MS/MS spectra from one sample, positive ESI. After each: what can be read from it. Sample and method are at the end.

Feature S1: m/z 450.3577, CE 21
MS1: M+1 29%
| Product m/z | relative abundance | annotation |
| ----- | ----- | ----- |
| 60.081 | 1000 | C3H10N+ |
| 149.023 | 51 | C8H5O3+ |
| 391.284 | 53 | C24H39O4+ loss of C3H9N |
| 450.357 | 148 | C27H48NO4+ precursor |
Annotation: The ion is C27H48NO4+. Retention time: 14.7 min.

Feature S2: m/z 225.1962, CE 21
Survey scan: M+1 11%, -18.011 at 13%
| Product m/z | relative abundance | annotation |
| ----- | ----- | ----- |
| 58.941 | 5 |  |
| 88.112 | 14 | C5H14N+ |
| 100.112 | 61 | C6H14N+ |
| 102.128 | 59 | C6H16N+ |
| 133.925 | 6 |  |
| 143.118 | 10 | C7H15N2O+ loss of C6H10 |
| 207.185 | 5 | C13H23N2+ loss of H2O |
| 225.196 | 1000 | C13H25N2O+ precursor |
Annotation: Dicyclohexylurea, O=C(NC1CCCCC1)NC1CCCCC1; C13H24N2O, [M+H]+. No standard was run. Retention time: 14.7 min.
Structure candidates for C13H24N2O [M+H]+, most likely first: Dicyclohexylurea, O=C(NC1CCCCC1)NC1CCCCC1, p=92%; not listed, p=8%

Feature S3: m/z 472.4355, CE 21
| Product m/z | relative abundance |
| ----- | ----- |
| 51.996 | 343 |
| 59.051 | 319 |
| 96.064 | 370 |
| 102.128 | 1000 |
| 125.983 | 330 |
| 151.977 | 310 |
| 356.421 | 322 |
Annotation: No confident match or formula. Retention time: 14.7 min.

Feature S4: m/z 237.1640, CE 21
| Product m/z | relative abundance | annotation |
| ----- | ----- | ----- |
| 51.031 | 18 |  |
| 56.892 | 16 |  |
| 93.912 | 16 |  |
| 131.086 | 374 | C10H11+ |
| 219.175 | 21 |  |
| 222.140 | 22 |  |
| 233.245 | 17 |  |
| 237.164 | 1000 | C18H21+ precursor |
Annotation: The ion is C18H21+. Retention time: 14.7 min.
Structure candidates, most likely first: 1,1-bis(3,5-dimethylphenyl)ethanol, Cc1cc(C)cc(C(C)(O)c2cc(C)cc(C)c2)c1 as [M+H-H2O]+, p=8%; 1-[1-(3,5-dimethylphenyl)ethenyl]-3,5-dimethylbenzene, C=C(c1cc(C)cc(C)c1)c1cc(C)cc(C)c1 as [M+H]+, p=3%; not listed, p=89%

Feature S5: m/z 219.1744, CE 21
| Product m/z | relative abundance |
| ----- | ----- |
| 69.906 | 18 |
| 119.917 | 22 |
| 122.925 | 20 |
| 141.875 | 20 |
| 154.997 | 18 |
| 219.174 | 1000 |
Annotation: Unknown. Retention time: 14.8 min.

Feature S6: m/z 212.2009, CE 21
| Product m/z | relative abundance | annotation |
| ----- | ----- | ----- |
| 58.065 | 12 | C3H8N+ |
| 70.065 | 25 | C4H8N+ |
| 72.081 | 28 | C4H10N+ |
| 86.097 | 35 | C5H12N+ |
| 100.112 | 19 | C6H14N+ |
| 103.988 | 9 |  |
| 112.112 | 45 | C7H14N+ |
| 140.143 | 66 | C9H18N+ loss of C4H8O |
| 145.013 | 9 |  |
| 152.144 | 67 | C10H18N+ loss of C3H8O |
| 154.159 | 12 | C10H20N+ loss of C3H6O |
| 161.968 | 10 |  |
| 170.154 | 25 | C10H20NO+ loss of C3H6 |
| 176.017 | 9 |  |
| 194.212 | 8 |  |
| 212.201 | 1000 | C13H26NO+ precursor |
Annotation: The ion is C13H26NO+. Retention time: 14.7 min.

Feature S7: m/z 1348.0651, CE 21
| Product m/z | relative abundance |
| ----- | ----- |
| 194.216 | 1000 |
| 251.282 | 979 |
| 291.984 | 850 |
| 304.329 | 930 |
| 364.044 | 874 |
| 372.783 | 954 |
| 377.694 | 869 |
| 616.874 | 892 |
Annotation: Not annotated. Retention time: 14.8 min.

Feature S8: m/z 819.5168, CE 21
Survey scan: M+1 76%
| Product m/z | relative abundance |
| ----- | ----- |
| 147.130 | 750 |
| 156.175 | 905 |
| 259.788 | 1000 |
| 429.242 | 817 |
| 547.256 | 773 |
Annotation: Unassigned. Retention time: 14.7 min.

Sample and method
Species: Homo sapiens; human cytomegalovirus
Mass spectrometer: Thermo Orbitrap Exploris 240
Study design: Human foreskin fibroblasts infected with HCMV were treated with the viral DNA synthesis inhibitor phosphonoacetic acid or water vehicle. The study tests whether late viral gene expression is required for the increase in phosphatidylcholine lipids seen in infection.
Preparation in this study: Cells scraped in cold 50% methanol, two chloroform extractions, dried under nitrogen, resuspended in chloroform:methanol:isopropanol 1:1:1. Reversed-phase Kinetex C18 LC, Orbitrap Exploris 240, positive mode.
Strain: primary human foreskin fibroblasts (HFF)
Dose: 100 ug/mL
Time: 72 hours post infection
Method: positive mode, reversed phase C18
Treatment: HCMV infection with phosphonoacetic acid
Material: cultured primary fibroblast cells
Data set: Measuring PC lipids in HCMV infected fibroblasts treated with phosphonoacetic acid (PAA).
